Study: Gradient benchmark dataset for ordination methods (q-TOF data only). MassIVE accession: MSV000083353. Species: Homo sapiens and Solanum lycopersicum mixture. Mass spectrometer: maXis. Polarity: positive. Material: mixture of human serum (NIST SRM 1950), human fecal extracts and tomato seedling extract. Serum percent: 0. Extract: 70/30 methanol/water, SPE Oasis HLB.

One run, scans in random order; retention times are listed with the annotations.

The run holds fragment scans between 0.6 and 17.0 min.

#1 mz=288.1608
84.0450 [3],
96.0935 [3],
112.0745 [3],
135.0446 [100] (C8H7O2+ methylenedioxybenzyl or methoxybenzoyl),
136.0450 [6],
138.0910 [33] (C8H12NO+ (*C=CC(=O)N1CCCCC1)),
140.1024 [4],
145.0686 [5],
173.0561 [4],
196.9451 [3]
Interpretation: [M+H]+, C17H21NO3, O=C(C=CCCc1ccc2c(c1)OCO2)N1CCCCC1, Piperanine [level 2]. It comes off at 5.1 min.

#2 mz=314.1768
103.0538 [23] (C8H7+),
131.0144 [7],
131.0493 [100] (C9H7O+),
132.0516 [5],
135.0397 [6],
138.0914 [23] (C8H12NO+),
152.1074 [5] (C9H14NO+),
156.0851 [5],
161.0592 [20] (C10H9O2+),
187.0764 [6] (C12H11O2+)
Interpretation: Ion formula C19H24NO3+; adduct and structure open. Likely class: Benzodioxoles. It comes off at 6.0 min.

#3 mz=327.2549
81.0709 [25] (C6H9+),
91.0541 [37] (C7H7+),
93.0705 [57] (C7H9+),
95.0861 [100] (C7H11+),
105.0695 [30] (C8H9+),
107.0865 [41] (C8H11+),
109.1005 [47] (C8H13+),
121.1011 [31] (C9H13+),
133.1015 [14] (C10H13+),
135.1159 [24]
Interpretation: Likely formula C19H34O4 ([M+H]+, ion C19H35O4+). Likely class: Fatty Acyls. It comes off at 7.0 min.
Possible structures for C19H34O4 [M+H]+ (probability): Avocadyne Acetate, C#CCCCCCCCCCCCC(O)CC(O)COC(C)=O: 30% | 1,2-dihydroxyheptadec-16-yn-4-yl acetate, C#CCCCCCCCCCCCC(CC(O)CO)OC(C)=O: 5% | other: 65%

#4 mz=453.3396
107.0858 [27] (C8H11+),
119.0874 [26],
133.1001 [23],
159.1177 [44] (C12H15+),
187.1496 [42],
189.1627 [65],
201.1638 [100] (C15H21+),
215.1806 [35] (C16H23+),
219.1774 [45],
407.3323 [27] (C29H43O+ (CH2O2 lost))
Interpretation: Ion formula C30H45O3+; adduct and structure open. Likely class: Prenol lipids. It comes off at 5.3 min.

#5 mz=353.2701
95.0869 [59],
107.0865 [83] (C8H11+),
109.1017 [47] (C8H13+),
121.0995 [49],
131.0849 [50] (C10H11+),
135.1185 [65],
145.1030 [51],
149.1320 [61] (C11H17+),
173.1323 [44] (C13H17+),
261.2224 [100] (C18H29O+ (C3H8O3 lost))
Interpretation: Likely formula C21H36O4 ([M+H]+, ion C21H37O4+). It comes off at 5.6 min.

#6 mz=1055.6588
321.2566 [2],
339.2681 [12] (C24H35O+),
340.2704 [3],
492.3127 [100] (C31H42NO4+),
493.3146 [32],
494.3216 [6],
510.3223 [29] (C31H44NO5+),
511.3246 [10],
528.3322 [22],
529.3331 [7]
Interpretation: Ion formula C62H91N2O12+; adduct and structure open. It comes off at 6.4 min.
Possible structures for C31H45NO6 [2M+H]+ (probability): CC(CCC(=O)Nc1ccc(O)c(C(=O)O)c1)C1CCC2C3CCC4CC(O)CCC4(C)C3CC(O)C12C (in silico): 18% | CC(CCC(=O)Nc1ccc(O)c(C(=O)O)c1)C1CCC2C3C(O)CC4CC(O)CCC4(C)C3CCC12C: 6% | other: 76%

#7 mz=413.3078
107.0856 [25] (C8H11+),
119.0863 [100] (C9H11+),
120.0889 [12],
135.0832 [13],
161.1325 [12] (C12H17+),
197.1279 [14],
225.1674 [13],
263.1618 [13],
273.2162 [12],
413.3020 [17] (C27H41O3+ (precursor))
Interpretation: Ion formula C27H41O3+; adduct and structure open. It comes off at 5.6 min.
Possible structures for C27H40O3 [M+H]+ (probability): Calcipotriol, C=C1C(=CC=C2CCCC3(C)C2CCC3C(C)C=CC(O)C2CC2)CC(O)CC1O: 25% | other: 75%

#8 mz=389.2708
145.1018 [55] (C11H13+),
147.1169 [100] (C11H15+),
161.1323 [30] (C12H17+),
197.1334 [22] (C15H17+),
199.1493 [51] (C15H19+),
211.1497 [27],
213.1639 [46] (C16H21+),
307.2426 [30] (C23H31+ (CH6O4 lost)),
325.2514 [79] (C23H33O+ (CH2O2 + H2O lost)),
335.2402 [25]
Interpretation: Ion formula C24H37O4+; adduct and structure open. It comes off at 5.6 min.

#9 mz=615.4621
301.2120 [25],
302.2157 [6],
319.2237 [100] (C18H32NaO3+),
320.2282 [21],
321.2254 [4],
335.1943 [2]
Interpretation: Ion formula C36H64NaO6+; adduct and structure open. Likely class: Fatty Acyls. It comes off at 7.2 min.

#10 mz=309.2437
81.0713 [38],
91.0550 [59] (C7H7+),
93.0701 [66] (C7H9+),
95.0857 [100] (C7H11+),
105.0699 [52] (C8H9+),
107.0861 [58] (C8H11+),
109.1013 [51] (C8H13+),
119.0843 [21],
121.1026 [22],
135.1163 [16] (C10H15+)
Interpretation: Ion formula C19H33O3+; adduct and structure open. It comes off at 7.0 min.

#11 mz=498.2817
98.9838 [9] (H4O4P+),
109.1005 [7] (C8H13+),
155.0103 [12] (C3H8O5P+),
173.0228 [8],
239.2372 [6] (C16H31O+),
280.2658 [4],
313.2735 [100] (C19H37O3+),
314.2761 [21],
326.2623 [8],
337.2729 [4]
Interpretation: Ion formula C22H45NO9P+; adduct and structure open. Likely class: Glycerophospholipids. It comes off at 6.7 min.
